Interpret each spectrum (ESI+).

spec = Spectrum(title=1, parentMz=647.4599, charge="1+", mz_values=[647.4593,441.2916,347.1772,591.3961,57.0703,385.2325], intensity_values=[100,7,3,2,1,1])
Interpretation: C42H64O3P+; most likely C42H63O3P as [M+H]+. No structure assigned. Class: Benzene and substituted derivatives.
Annotated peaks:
m/z 647.4593 C42H64O3P+ (precursor)
m/z 591.3961 C38H56O3P+
m/z 347.1772 C20H28O3P+
m/z 57.0703 C4H9+
Ranked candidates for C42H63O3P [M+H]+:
Irgafos 168, CC(C)(C)c1ccc(OP(Oc2ccc(C(C)(C)C)cc2C(C)(C)C)Oc2ccc(C(C)(C)C)cc2C(C)(C)C)c(C(C)(C)C)c1 0.44
tris(3,5-ditert-butylphenyl) phosphite, CC(C)(C)c1cc(OP(Oc2cc(C(C)(C)C)cc(C(C)(C)C)c2)Oc2cc(C(C)(C)C)cc(C(C)(C)C)c2)cc(C(C)(C)C)c1 0.03
other 0.53

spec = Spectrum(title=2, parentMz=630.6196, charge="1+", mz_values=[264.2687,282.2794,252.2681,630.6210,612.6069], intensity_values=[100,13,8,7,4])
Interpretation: Composition C42H80NO2+; not identified further. Class: Sphingolipids.
Annotated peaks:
m/z 630.6210 C42H80NO2+ (precursor)
m/z 612.6069 C42H78NO+
m/z 282.2794 C18H36NO+
m/z 264.2687 C18H34N+
m/z 252.2681 C17H34N+

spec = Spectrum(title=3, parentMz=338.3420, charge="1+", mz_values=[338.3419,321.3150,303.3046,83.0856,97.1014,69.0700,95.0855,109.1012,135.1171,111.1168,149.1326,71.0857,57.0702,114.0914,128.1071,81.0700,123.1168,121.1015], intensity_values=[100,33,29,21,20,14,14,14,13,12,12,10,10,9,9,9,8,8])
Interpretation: C22H43NO, seen as [M+H]+: FA 22:1 amide. Class: fatty acid amide.
Annotated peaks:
m/z 338.3419 C22H44NO+ (precursor)
m/z 321.3150 C22H41O+
m/z 303.3046 C22H39+
m/z 149.1326 C11H17+
m/z 135.1171 C10H15+
m/z 128.1071 C7H14NO+
m/z 123.1168 C9H15+
m/z 121.1015 C9H13+
m/z 114.0914 C6H12NO+
m/z 111.1168 C8H15+
m/z 109.1012 C8H13+
m/z 97.1014 C7H13+
m/z 95.0855 C7H11+
m/z 83.0856 C6H11+
m/z 81.0700 C6H9+
m/z 71.0857 C5H11+
m/z 69.0700 C5H9+
m/z 57.0702 C4H9+

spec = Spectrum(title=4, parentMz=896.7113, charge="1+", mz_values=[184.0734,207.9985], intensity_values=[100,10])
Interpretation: Level 3: PC 44:3 | C52H98NO8P | [M+H]+.
Annotated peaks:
m/z 184.0734 C5H15NO4P+

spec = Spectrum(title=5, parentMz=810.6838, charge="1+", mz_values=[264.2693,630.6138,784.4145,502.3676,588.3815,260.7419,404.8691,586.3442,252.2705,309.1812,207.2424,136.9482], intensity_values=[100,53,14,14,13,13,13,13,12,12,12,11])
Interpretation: HexCer 18:1;O2/24:1, C48H91NO8, [M+H]+; hexosylceramide by its class-specific fragments.
Annotated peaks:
m/z 264.2693 C18H34N+

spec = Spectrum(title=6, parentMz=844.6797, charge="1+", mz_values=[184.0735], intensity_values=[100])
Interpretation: PC 40:1, C48H94NO8P, [M+H]+; phosphatidylcholine by its class-specific fragments.
Annotated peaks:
m/z 184.0735 C5H15NO4P+

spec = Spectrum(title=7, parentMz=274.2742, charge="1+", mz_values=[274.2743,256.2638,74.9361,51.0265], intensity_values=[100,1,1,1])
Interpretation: Composition C16H36NO2+; not identified further.
Annotated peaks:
m/z 274.2743 C16H36NO2+ (precursor)
m/z 256.2638 C16H34NO+

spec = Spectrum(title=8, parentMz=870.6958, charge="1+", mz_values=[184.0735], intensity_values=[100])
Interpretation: PC 42:2, C50H96NO8P, [M+H]+; phosphatidylcholine by its class-specific fragments. Sum composition; the individual chains are not resolved.
Annotated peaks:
m/z 184.0735 C5H15NO4P+

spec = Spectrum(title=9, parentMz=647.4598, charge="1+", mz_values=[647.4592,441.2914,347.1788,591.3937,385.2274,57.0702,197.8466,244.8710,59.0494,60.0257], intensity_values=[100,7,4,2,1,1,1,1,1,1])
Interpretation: C42H64O3P+; most likely C42H63O3P as [M+H]+. No structure assigned. Class: Benzene and substituted derivatives.
Annotated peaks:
m/z 647.4592 C42H64O3P+ (precursor)
m/z 57.0702 C4H9+
Ranked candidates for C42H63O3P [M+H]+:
Irgafos 168, CC(C)(C)c1ccc(OP(Oc2ccc(C(C)(C)C)cc2C(C)(C)C)Oc2ccc(C(C)(C)C)cc2C(C)(C)C)c(C(C)(C)C)c1 0.43
tris(3,5-ditert-butylphenyl) phosphite, CC(C)(C)c1cc(OP(Oc2cc(C(C)(C)C)cc(C(C)(C)C)c2)Oc2cc(C(C)(C)C)cc(C(C)(C)C)c2)cc(C(C)(C)C)c1 0.03
other 0.54

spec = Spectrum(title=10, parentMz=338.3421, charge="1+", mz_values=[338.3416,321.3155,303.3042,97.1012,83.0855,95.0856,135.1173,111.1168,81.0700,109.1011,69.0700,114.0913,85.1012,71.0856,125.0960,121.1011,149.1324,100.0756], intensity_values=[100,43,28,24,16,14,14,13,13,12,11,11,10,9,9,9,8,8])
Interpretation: Composition C22H44NO+; not identified further. Class: Fatty Acyls. May be an in-source fragment.
Annotated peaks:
m/z 338.3416 C22H44NO+ (precursor)
m/z 321.3155 C22H41O+
m/z 303.3042 C22H39+
m/z 149.1324 C11H17+
m/z 135.1173 C10H15+
m/z 125.0960 C8H13O+
m/z 121.1011 C9H13+
m/z 114.0913 C6H12NO+
m/z 111.1168 C8H15+
m/z 109.1011 C8H13+
m/z 100.0756 C5H10NO+
m/z 97.1012 C7H13+
m/z 95.0856 C7H11+
m/z 85.1012 C6H13+
m/z 83.0855 C6H11+
m/z 81.0700 C6H9+
m/z 71.0856 C5H11+
m/z 69.0700 C5H9+

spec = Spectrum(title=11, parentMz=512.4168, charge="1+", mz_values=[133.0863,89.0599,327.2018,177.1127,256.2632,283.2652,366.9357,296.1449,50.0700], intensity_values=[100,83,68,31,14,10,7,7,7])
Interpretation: C26H58NO8+; most likely C26H54O8 as [M+NH4]+. No structure assigned. Class: Organooxygen compounds.
Annotated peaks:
m/z 327.2018 C14H31O8+
m/z 256.2632 C16H34NO+
m/z 177.1127 C8H17O4+
m/z 133.0863 C6H13O3+
m/z 89.0599 C4H9O2+
Ranked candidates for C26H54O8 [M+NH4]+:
Dodecylheptaglycol, CCCCCCCCCCCCOCCOCCOCCOCCOCCOCCOCCO 0.30
CCCCCCCCCCC(C)OCCOCCOCCOCCOCCOCCOCCO (in silico) 0.05
other 0.65

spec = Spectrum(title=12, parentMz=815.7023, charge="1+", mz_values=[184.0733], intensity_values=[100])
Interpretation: [M+H]+ of SM 42:1;O2, C47H95N2O6P.
Annotated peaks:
m/z 184.0733 C5H15NO4P+

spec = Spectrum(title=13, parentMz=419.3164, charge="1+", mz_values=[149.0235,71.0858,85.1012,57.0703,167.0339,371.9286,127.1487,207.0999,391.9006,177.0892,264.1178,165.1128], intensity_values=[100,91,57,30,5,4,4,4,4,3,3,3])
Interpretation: Level 4: C26H43O4+.
Annotated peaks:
m/z 167.0339 C8H7O4+
m/z 149.0235 C8H5O3+
m/z 127.1487 C9H19+
m/z 85.1012 C6H13+
m/z 71.0858 C5H11+
m/z 57.0703 C4H9+

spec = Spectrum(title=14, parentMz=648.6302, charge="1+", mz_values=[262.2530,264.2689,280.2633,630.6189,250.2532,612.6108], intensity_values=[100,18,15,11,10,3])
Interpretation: C42H82NO3+; most likely C42H81NO3 as [M+H]+. No structure assigned. Class: Fatty Acyls.
Annotated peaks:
m/z 630.6189 C42H80NO2+
m/z 280.2633 C18H34NO+
m/z 264.2689 C18H34N+
m/z 262.2530 C18H32N+
m/z 250.2532 C17H32N+

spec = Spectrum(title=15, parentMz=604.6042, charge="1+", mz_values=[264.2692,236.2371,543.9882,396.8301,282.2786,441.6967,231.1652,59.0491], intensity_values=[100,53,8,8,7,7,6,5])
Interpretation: ceramide; Cer 40:1;O2; C40H79NO3; [M+H-H2O]+.
Annotated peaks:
m/z 282.2786 C18H36NO+
m/z 264.2692 C18H34N+
m/z 236.2371 C16H30N+
m/z 59.0491 C3H7O+

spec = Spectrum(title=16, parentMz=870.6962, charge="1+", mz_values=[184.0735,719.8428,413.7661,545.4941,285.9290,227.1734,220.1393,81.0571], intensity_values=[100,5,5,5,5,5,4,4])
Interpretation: Lipid: PC 42:2 (C50H96NO8P, [M+H]+). Sum composition; the individual chains are not resolved.
Annotated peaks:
m/z 545.4941 C36H65O3+
m/z 184.0735 C5H15NO4P+

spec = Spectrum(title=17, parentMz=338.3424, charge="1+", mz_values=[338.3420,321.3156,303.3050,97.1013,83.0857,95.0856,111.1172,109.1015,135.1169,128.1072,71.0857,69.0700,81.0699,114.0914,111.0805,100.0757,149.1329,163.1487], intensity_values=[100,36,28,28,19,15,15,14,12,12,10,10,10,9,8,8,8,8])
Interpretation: FA 22:1 amide, C22H43NO, [M+H]+ (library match). Double-bond position and branching are not determined. Class: fatty acid amide.
Annotated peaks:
m/z 338.3420 C22H44NO+ (precursor)
m/z 321.3156 C22H41O+
m/z 303.3050 C22H39+
m/z 163.1487 C12H19+
m/z 149.1329 C11H17+
m/z 135.1169 C10H15+
m/z 128.1072 C7H14NO+
m/z 114.0914 C6H12NO+
m/z 111.1172 C8H15+
m/z 111.0805 C7H11O+
m/z 109.1015 C8H13+
m/z 100.0757 C5H10NO+
m/z 97.1013 C7H13+
m/z 95.0856 C7H11+
m/z 83.0857 C6H11+
m/z 81.0699 C6H9+
m/z 71.0857 C5H11+
m/z 69.0700 C5H9+

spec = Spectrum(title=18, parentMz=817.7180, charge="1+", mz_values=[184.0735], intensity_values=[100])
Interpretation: Level 3: SM 42:0;O2 | C47H97N2O6P | [M+H]+.
Annotated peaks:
m/z 184.0735 C5H15NO4P+

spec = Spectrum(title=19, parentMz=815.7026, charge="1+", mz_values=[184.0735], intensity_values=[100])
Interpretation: [M+H]+ of SM 42:1;O2, C47H95N2O6P.
Annotated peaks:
m/z 184.0735 C5H15NO4P+

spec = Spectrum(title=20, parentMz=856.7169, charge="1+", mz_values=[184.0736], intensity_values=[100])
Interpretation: Level 3: PC O-42:2 | C50H98NO7P | [M+H]+.
Annotated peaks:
m/z 184.0736 C5H15NO4P+

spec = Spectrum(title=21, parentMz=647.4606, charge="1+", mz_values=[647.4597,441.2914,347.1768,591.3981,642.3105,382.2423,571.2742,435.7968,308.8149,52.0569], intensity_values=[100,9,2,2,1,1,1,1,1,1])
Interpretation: C42H64O3P+; most likely C42H63O3P as [M+H]+. No structure assigned. Class: Benzene and substituted derivatives.
Annotated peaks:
m/z 647.4597 C42H64O3P+ (precursor)
m/z 591.3981 C38H56O3P+
m/z 347.1768 C20H28O3P+
Ranked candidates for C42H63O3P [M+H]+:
Irgafos 168, CC(C)(C)c1ccc(OP(Oc2ccc(C(C)(C)C)cc2C(C)(C)C)Oc2ccc(C(C)(C)C)cc2C(C)(C)C)c(C(C)(C)C)c1 0.42
tris(3,5-ditert-butylphenyl) phosphite, CC(C)(C)c1cc(OP(Oc2cc(C(C)(C)C)cc(C(C)(C)C)c2)Oc2cc(C(C)(C)C)cc(C(C)(C)C)c2)cc(C(C)(C)C)c1 0.03
other 0.55

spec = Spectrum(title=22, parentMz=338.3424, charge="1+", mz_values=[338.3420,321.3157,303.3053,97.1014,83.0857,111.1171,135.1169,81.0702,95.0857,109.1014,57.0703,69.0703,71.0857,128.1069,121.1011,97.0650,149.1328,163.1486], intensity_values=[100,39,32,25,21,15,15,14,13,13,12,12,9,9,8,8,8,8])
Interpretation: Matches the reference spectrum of FA 22:1 amide: C22H43NO, ion [M+H]+. Belongs to fatty acid amide.
Annotated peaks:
m/z 338.3420 C22H44NO+ (precursor)
m/z 321.3157 C22H41O+
m/z 303.3053 C22H39+
m/z 163.1486 C12H19+
m/z 149.1328 C11H17+
m/z 135.1169 C10H15+
m/z 128.1069 C7H14NO+
m/z 121.1011 C9H13+
m/z 111.1171 C8H15+
m/z 109.1014 C8H13+
m/z 97.1014 C7H13+
m/z 97.0650 C6H9O+
m/z 95.0857 C7H11+
m/z 83.0857 C6H11+
m/z 81.0702 C6H9+
m/z 71.0857 C5H11+
m/z 69.0703 C5H9+
m/z 57.0703 C4H9+

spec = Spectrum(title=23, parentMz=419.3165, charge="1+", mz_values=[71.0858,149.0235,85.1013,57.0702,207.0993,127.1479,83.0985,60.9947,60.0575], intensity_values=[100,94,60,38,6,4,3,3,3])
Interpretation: Best formula C26H42O4 as [M+H]+; not identified further.
Annotated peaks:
m/z 149.0235 C8H5O3+
m/z 127.1479 C9H19+
m/z 85.1013 C6H13+
m/z 71.0858 C5H11+
m/z 57.0702 C4H9+

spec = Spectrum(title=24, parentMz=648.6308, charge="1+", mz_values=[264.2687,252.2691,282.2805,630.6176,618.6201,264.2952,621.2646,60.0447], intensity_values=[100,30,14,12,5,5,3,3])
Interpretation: Head-group and chain ions give ceramide: Cer 18:1;O2/24:1, C42H81NO3, [M+H]+. Double-bond positions are not determined.
Annotated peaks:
m/z 630.6176 C42H80NO2+
m/z 618.6201 C41H80NO2+
m/z 282.2805 C18H36NO+
m/z 264.2687 C18H34N+
m/z 252.2691 C17H34N+

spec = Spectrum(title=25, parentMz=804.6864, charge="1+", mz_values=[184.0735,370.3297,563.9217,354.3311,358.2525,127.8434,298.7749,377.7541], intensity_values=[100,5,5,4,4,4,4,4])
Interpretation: Level 3: PC O-38:0 | C46H94NO7P | [M+H]+.
Annotated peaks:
m/z 184.0735 C5H15NO4P+

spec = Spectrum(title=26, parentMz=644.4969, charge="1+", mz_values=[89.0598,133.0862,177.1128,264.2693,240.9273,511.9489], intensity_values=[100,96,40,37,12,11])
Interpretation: Composition C32H70NO11+; not identified further. Class: Organooxygen compounds.
Annotated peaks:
m/z 264.2693 C18H34N+
m/z 177.1128 C8H17O4+
m/z 133.0862 C6H13O3+
m/z 89.0598 C4H9O2+

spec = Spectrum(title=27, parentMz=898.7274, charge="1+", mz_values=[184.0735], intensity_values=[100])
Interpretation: [M+H]+ of PC 44:2, C52H100NO8P (rule-based lipid annotation).
Annotated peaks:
m/z 184.0735 C5H15NO4P+

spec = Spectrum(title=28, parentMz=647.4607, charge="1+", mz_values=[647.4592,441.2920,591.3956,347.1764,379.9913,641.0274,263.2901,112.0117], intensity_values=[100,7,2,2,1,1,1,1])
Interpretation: C42H64O3P+; most likely C42H63O3P as [M+H]+. No structure assigned. Class: Benzene and substituted derivatives.
Annotated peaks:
m/z 647.4592 C42H64O3P+ (precursor)
m/z 591.3956 C38H56O3P+
m/z 347.1764 C20H28O3P+
Ranked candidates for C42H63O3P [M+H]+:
Irgafos 168, CC(C)(C)c1ccc(OP(Oc2ccc(C(C)(C)C)cc2C(C)(C)C)Oc2ccc(C(C)(C)C)cc2C(C)(C)C)c(C(C)(C)C)c1 0.41
tris(3,5-ditert-butylphenyl) phosphite, CC(C)(C)c1cc(OP(Oc2cc(C(C)(C)C)cc(C(C)(C)C)c2)Oc2cc(C(C)(C)C)cc(C(C)(C)C)c2)cc(C(C)(C)C)c1 0.03
other 0.56

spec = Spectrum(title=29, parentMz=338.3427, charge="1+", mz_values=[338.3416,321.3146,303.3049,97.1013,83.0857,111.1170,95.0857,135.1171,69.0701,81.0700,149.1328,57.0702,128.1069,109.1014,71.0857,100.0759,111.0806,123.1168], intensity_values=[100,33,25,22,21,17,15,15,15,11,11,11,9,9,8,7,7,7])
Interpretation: FA 22:1 amide, C22H43NO, [M+H]+ (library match). (fatty acid amide).
Annotated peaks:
m/z 338.3416 C22H44NO+ (precursor)
m/z 321.3146 C22H41O+
m/z 303.3049 C22H39+
m/z 149.1328 C11H17+
m/z 135.1171 C10H15+
m/z 128.1069 C7H14NO+
m/z 123.1168 C9H15+
m/z 111.1170 C8H15+
m/z 111.0806 C7H11O+
m/z 109.1014 C8H13+
m/z 100.0759 C5H10NO+
m/z 97.1013 C7H13+
m/z 95.0857 C7H11+
m/z 83.0857 C6H11+
m/z 81.0700 C6H9+
m/z 71.0857 C5H11+
m/z 69.0701 C5H9+
m/z 57.0702 C4H9+

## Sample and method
Source: Homo sapiens
Instrument: Thermo Q Exactive Orbitrap
This injection: extract: butanol-methanol 1:1; strain: 22Rv1; material: prostate cancer cells; genotype: wild type control; condition: 22rv1_CTL; chromatography: Reversed phase; Acquity CSH C18 (100 x 2.1mm, 1.7um)
Project: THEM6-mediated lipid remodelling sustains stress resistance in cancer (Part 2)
